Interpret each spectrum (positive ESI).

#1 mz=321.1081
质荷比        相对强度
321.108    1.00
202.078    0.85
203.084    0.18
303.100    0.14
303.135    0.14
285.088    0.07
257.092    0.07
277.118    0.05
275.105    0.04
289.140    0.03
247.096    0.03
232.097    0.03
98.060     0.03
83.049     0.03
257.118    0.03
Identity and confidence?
Unassigned. Observed at 2.0 min.

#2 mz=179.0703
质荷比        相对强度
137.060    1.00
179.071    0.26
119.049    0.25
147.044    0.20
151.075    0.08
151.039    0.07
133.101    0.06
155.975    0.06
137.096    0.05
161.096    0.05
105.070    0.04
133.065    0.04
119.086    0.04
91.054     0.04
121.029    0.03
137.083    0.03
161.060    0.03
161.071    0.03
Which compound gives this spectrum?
Ion formula C10H11O3+; adduct and structure open. Observed at 2.0 min.
Candidates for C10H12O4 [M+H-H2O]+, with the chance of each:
  4Hydroxy3MEthoxyPhenylPropionic acid, COc1cc(CCC(=O)O)ccc1O: 28%
  COc1ccc(CCC(=O)O)cc1O: 8%
  other: 64%
Fragment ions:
  105.070 C8H9+
  119.049 C8H7O+
  133.065 C9H9O+
  137.060 C8H9O2+
  147.044 C9H7O2+
  151.039 C8H7O3+
  151.075 C9H11O2+
  179.071 precursor

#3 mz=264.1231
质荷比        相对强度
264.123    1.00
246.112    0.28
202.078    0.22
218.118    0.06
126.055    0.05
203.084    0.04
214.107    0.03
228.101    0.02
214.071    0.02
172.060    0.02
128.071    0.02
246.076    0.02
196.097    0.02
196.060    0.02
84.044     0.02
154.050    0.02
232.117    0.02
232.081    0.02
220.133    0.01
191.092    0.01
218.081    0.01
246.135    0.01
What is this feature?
Ion formula C14H18NO4+; adduct and structure open. Observed at 2.1 min.
Fragment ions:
  84.044 C4H6NO+
  126.055 C6H8NO2+
  128.071 C6H10NO2+
  154.050 C7H8NO3+
  172.060 C7H10NO4+
  196.060 C9H10NO4+
  196.097 C10H14NO3+
  214.107 C10H16NO4+
  218.081 C12H12NO3+
  218.118 C13H16NO2+
  220.133 C13H18NO2+
  228.101 C14H14NO2+
  246.112 C14H16NO3+
  264.123 precursor

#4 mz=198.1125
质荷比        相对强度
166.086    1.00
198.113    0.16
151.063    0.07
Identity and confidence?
Ion C10H16NO3+, likely [M+H]+ of C10H15NO3; structure open. Observed at 2.1 min.
Fragment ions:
  166.086 C9H12NO2+
  198.113 precursor

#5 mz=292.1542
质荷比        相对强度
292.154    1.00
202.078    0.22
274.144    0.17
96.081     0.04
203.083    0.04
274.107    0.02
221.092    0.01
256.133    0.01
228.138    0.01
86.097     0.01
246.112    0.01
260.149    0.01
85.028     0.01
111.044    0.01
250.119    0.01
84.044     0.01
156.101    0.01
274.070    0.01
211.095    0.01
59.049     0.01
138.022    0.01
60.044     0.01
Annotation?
Ion C16H22NO4+, likely [M+H]+ of C16H21NO4; structure open. Observed at 2.1 min.
Candidates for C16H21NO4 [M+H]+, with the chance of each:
  O=C1CC2CC3C(=O)C4(O)N5CCCC13C4(C2)C(O)CC5: 8%
  O=C1C=C2C(O)(CCCN3CCC4=CCC(O)CC423)CO1: 5%
  other: 87%
Fragment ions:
  85.028 C4H5O2+
  86.097 C5H12N+
  96.081 C6H10N+
  228.138 C15H18NO+
  246.112 C14H16NO3+
  256.133 C16H18NO2+
  274.144 C16H20NO3+
  292.154 precursor

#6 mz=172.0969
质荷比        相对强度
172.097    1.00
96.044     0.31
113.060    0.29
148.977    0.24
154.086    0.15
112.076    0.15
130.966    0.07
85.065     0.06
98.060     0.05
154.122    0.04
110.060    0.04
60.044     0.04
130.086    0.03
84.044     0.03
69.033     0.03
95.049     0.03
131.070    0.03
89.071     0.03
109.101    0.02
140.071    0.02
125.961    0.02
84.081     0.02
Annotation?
Ion formula C8H14NO3+; adduct and structure open. Observed at 2.2 min.
Fragment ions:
  60.044 C2H6NO+
  69.033 C4H5O+
  84.044 C4H6NO+
  84.081 C5H10N+
  85.065 C5H9O+
  95.049 C6H7O+
  96.044 C5H6NO+
  98.060 C5H8NO+
  110.060 C6H8NO+
  112.076 C6H10NO+
  113.060 C6H9O2+
  130.086 C6H12NO2+
  131.070 C6H11O3+
  140.071 C7H10NO2+
  154.086 C8H12NO2+
  172.097 precursor

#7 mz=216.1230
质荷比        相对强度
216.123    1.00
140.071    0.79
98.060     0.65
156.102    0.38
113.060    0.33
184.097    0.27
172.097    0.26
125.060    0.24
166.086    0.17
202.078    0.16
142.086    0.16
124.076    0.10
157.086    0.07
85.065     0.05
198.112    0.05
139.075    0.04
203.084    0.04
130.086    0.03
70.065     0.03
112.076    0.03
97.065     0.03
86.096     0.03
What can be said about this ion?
Ion formula C10H18NO4+; adduct and structure open. Observed at 2.3 min.
Fragment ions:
  70.065 C4H8N+
  85.065 C5H9O+
  98.060 C5H8NO+
  113.060 C6H9O2+
  124.076 C7H10NO+
  125.060 C7H9O2+
  130.086 C6H12NO2+
  139.075 C8H11O2+
  140.071 C7H10NO2+
  142.086 C7H12NO2+
  156.102 C8H14NO2+
  157.086 C8H13O3+
  166.086 C9H12NO2+
  172.097 C8H14NO3+
  184.097 C9H14NO3+
  198.112 C10H16NO3+
  216.123 precursor

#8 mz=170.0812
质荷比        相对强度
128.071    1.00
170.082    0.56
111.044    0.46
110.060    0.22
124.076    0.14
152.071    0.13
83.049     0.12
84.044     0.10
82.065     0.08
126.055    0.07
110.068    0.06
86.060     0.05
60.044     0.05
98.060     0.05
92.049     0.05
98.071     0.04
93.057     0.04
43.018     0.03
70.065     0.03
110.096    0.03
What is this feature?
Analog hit: 2-Acetamidophenol | CC(=O)Nc1ccccc1O | [M+H]+ | delta +18.0106 | +H2O. (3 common, 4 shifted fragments) Ion formula C8H12NO3+. Treat the relationship as a lead only. Observed at 2.3 min.
Fragment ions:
  82.065 C5H8N+
  83.049 C5H7O+
  92.049 C6H6N+
  98.060 C5H8NO+
  110.060 C6H8NO+
  111.044 C6H7O2+
  128.071 C6H10NO2+
  152.071 C8H10NO2+
  170.082 precursor

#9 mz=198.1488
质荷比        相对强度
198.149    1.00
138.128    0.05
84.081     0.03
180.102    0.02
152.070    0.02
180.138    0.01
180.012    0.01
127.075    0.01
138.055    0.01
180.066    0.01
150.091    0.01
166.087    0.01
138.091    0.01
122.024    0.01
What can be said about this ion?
Ion formula C11H20NO2+; adduct and structure open. Observed at 2.3 min.
Candidates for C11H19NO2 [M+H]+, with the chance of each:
  O=C(O)CC1CCCN2CCCCC12: 13%
  other: 87%
Fragment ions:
  84.081 C5H10N+
  127.075 C7H11O2+
  138.091 C8H12NO+
  138.128 C9H16N+
  150.091 C9H12NO+
  180.138 C11H18NO+
  198.149 precursor

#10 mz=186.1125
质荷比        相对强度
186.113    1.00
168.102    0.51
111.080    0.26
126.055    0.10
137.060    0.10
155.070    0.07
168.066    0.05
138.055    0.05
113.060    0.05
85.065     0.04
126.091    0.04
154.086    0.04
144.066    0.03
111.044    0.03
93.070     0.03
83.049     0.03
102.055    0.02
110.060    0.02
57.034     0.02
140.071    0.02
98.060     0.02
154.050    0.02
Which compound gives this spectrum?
Ion formula C9H16NO3+; adduct and structure open. Observed at 2.3 min.
Fragment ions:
  57.034 C3H5O+
  83.049 C5H7O+
  85.065 C5H9O+
  93.070 C7H9+
  98.060 C5H8NO+
  102.055 C4H8NO2+
  110.060 C6H8NO+
  111.044 C6H7O2+
  111.080 C7H11O+
  113.060 C6H9O2+
  126.055 C6H8NO2+
  126.091 C7H12NO+
  137.060 C8H9O2+
  138.055 C7H8NO2+
  140.071 C7H10NO2+
  144.066 C6H10NO3+
  154.086 C8H12NO2+
  155.070 C8H11O3+
  168.102 C9H14NO2+
  186.113 precursor

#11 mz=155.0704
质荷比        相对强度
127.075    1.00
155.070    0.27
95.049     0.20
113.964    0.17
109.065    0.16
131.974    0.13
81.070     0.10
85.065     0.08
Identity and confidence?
Ion formula C8H11O3+; adduct and structure open. Observed at 2.3 min.
Fragment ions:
  81.070 C6H9+
  85.065 C5H9O+
  95.049 C6H7O+
  109.065 C7H9O+
  127.075 C7H11O2+
  155.070 precursor

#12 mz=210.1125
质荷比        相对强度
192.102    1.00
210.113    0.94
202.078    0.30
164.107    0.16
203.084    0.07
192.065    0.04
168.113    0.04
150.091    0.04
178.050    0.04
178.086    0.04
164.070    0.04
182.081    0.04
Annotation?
Ion C11H16NO3+, likely [M+H]+ of C11H15NO3; structure open. Observed at 2.4 min.
Fragment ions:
  150.091 C9H12NO+
  164.107 C10H14NO+
  192.102 C11H14NO2+
  210.113 precursor

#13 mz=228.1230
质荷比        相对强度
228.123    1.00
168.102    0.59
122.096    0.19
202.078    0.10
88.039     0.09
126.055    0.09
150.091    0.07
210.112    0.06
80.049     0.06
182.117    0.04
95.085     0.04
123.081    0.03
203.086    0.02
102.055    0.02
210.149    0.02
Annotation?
Ion C11H18NO4+, likely [M+H]+ of C11H17NO4; structure open. Observed at 2.4 min.
Fragment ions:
  80.049 C5H6N+
  88.039 C3H6NO2+
  95.085 C7H11+
  122.096 C8H12N+
  126.055 C6H8NO2+
  150.091 C9H12NO+
  168.102 C9H14NO2+
  182.117 C10H16NO2+
  210.112 C11H16NO3+
  228.123 precursor

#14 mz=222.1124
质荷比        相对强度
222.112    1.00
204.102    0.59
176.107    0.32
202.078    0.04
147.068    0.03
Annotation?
Ion formula C12H16NO3+; adduct and structure open. Observed at 2.4 min.
Fragment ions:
  176.107 C11H14NO+
  204.102 C12H14NO2+
  222.112 precursor

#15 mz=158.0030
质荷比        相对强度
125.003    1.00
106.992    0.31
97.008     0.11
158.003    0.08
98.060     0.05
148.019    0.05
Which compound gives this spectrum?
Unassigned. Observed at 2.5 min.

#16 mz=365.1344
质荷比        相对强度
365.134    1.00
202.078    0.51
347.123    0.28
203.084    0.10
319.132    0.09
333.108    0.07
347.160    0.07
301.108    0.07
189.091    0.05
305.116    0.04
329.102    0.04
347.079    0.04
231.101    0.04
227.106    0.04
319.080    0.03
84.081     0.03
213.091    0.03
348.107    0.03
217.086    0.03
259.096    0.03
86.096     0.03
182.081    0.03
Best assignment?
Tentative composition C17H21N2O7+. This ion alone may not settle the call. Observed at 2.5 min.
Fragment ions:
  84.081 C5H10N+
  86.096 C5H12N+
  182.081 C9H12NO3+
  189.091 C12H13O2+
  213.091 C14H13O2+
  217.086 C13H13O3+
  227.106 C15H15O2+
  231.101 C14H15O3+
  259.096 C15H15O4+
  333.108 C16H17N2O6+
  347.123 C17H19N2O6+
  348.107 C17H18NO7+
  365.134 precursor

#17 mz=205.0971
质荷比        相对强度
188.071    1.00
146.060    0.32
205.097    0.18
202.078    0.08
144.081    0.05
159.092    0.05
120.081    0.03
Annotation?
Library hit: Tryptophan; C11H12N2O2; [M+H]+; OC(=O)C(N)Cc1c[nH]c2ccccc12. Alternative with the same formula: O=C(O)CNCc1c[nH]c2ccccc12. Observed at 2.5 min.
Fragment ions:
  144.081 C10H10N+
  146.060 C9H8NO+
  159.092 C10H11N2+
  188.071 C11H10NO2+
  205.097 precursor

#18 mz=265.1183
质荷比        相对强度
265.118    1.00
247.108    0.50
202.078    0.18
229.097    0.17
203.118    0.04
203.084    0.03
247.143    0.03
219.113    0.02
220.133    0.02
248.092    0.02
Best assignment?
Ion formula C13H17N2O4+; adduct and structure open. Observed at 2.6 min.
Fragment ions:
  203.118 C12H15N2O+
  219.113 C12H15N2O2+
  229.097 C13H13N2O2+
  247.108 C13H15N2O3+
  265.118 precursor

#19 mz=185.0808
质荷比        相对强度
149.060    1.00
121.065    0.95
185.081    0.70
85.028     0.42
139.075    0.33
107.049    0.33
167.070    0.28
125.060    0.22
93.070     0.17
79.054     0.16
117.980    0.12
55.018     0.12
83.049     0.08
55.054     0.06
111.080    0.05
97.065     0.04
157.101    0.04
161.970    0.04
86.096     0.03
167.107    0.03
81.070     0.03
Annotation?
Ion formula C9H13O4+; adduct and structure open. Observed at 2.6 min.
Fragment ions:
  55.018 C3H3O+
  55.054 C4H7+
  79.054 C6H7+
  83.049 C5H7O+
  85.028 C4H5O2+
  93.070 C7H9+
  97.065 C6H9O+
  107.049 C7H7O+
  111.080 C7H11O+
  121.065 C8H9O+
  125.060 C7H9O2+
  139.075 C8H11O2+
  149.060 C9H9O2+
  167.070 C9H11O3+
  185.081 precursor

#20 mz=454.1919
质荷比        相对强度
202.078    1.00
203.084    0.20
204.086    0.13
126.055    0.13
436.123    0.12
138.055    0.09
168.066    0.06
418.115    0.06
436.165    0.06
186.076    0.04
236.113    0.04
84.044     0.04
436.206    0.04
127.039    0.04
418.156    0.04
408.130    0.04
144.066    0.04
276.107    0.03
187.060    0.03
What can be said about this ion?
Ion C18H32NO12+, likely [M+H]+ of C18H31NO12; structure open. Observed at 2.6 min.
Fragment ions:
  84.044 C4H6NO+
  126.055 C6H8NO2+
  138.055 C7H8NO2+
  168.066 C8H10NO3+
  186.076 C8H12NO4+
  204.086 C8H14NO5+
  236.113 C9H18NO6+

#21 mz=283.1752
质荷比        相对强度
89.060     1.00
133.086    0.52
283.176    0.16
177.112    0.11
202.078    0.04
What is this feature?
C12H26O7, seen as [M+H]+. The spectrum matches Hexaethylene glycol, OCCOCCOCCOCCOCCOCCO (MSI level 2). Observed at 2.6 min.
Fragment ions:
  89.060 C4H9O2+ (piece *CCOCCO)
  133.086 C6H13O3+ (piece *CCOCCOCCO)
  177.112 C8H17O4+ (piece *CCOCCOCCOCCO)
  283.176 precursor

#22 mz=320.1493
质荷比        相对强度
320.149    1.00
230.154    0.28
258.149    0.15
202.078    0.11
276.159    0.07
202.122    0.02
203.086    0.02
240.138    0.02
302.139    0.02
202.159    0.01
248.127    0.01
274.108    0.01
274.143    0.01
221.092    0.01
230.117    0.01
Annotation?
Ion C17H22NO5+, likely [M+H]+ of C17H21NO5; structure open. Observed at 2.7 min.
Fragment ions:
  202.122 C13H16NO+
  202.159 C14H20N+
  230.154 C15H20NO+
  240.138 C16H18NO+
  248.127 C14H18NO3+
  258.149 C16H20NO2+
  276.159 C16H22NO3+
  302.139 C17H20NO4+
  320.149 precursor

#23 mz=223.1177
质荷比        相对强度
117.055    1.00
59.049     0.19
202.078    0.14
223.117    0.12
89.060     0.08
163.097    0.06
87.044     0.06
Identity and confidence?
Ion C9H19O6+, likely [M+H]+ of C9H18O6; structure open. Observed at 2.7 min.
Candidates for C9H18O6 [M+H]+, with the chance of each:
  methyl 2-[2-[2-(2-hydroxyethoxy)ethoxy]ethoxy]acetate, COC(=O)COCCOCCOCCO: 22%
  2-[2-(2-hydroxyethoxy)ethoxy]ethyl 2-methoxyacetate, COCC(=O)OCCOCCOCCO: 12%
  other: 66%
Fragment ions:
  59.049 C3H7O+
  87.044 C4H7O2+
  89.060 C4H9O2+
  117.055 C5H9O3+
  163.097 C7H15O4+
  223.117 precursor

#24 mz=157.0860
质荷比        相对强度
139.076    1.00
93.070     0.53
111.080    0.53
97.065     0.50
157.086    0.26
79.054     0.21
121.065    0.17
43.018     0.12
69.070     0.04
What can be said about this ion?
Ion formula C8H13O3+; adduct and structure open. Observed at 2.7 min.
Fragment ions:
  43.018 C2H3O+
  79.054 C6H7+
  93.070 C7H9+
  97.065 C6H9O+
  111.080 C7H11O+
  121.065 C8H9O+
  139.076 C8H11O2+
  157.086 precursor

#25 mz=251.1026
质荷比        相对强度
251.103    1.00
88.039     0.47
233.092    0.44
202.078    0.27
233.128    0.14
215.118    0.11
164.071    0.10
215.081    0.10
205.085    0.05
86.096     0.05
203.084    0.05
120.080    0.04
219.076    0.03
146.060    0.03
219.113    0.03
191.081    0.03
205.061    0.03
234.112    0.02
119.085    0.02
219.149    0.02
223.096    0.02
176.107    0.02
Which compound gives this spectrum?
Ion formula C12H15N2O4+; adduct and structure open. Observed at 2.7 min.
Fragment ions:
  88.039 C3H6NO2+
  119.085 C9H11+
  120.080 C8H10N+
  146.060 C9H8NO+
  164.071 C9H10NO2+
  176.107 C11H14NO+
  191.081 C10H11N2O2+
  205.061 C10H9N2O3+
  215.081 C12H11N2O2+
  219.076 C11H11N2O3+
  233.092 C12H13N2O3+
  251.103 precursor

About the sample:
Listed for the study as a whole: Synechococcus, environmental samples
MS platform: Orbitrap Exploris 480
Method: Pos mode, MS2, Orbitrap Exploris 480, C18
Material: marine DOM extract only
Dataset: DOM Interlab Ring Trial LCMS - Lab 26
Repository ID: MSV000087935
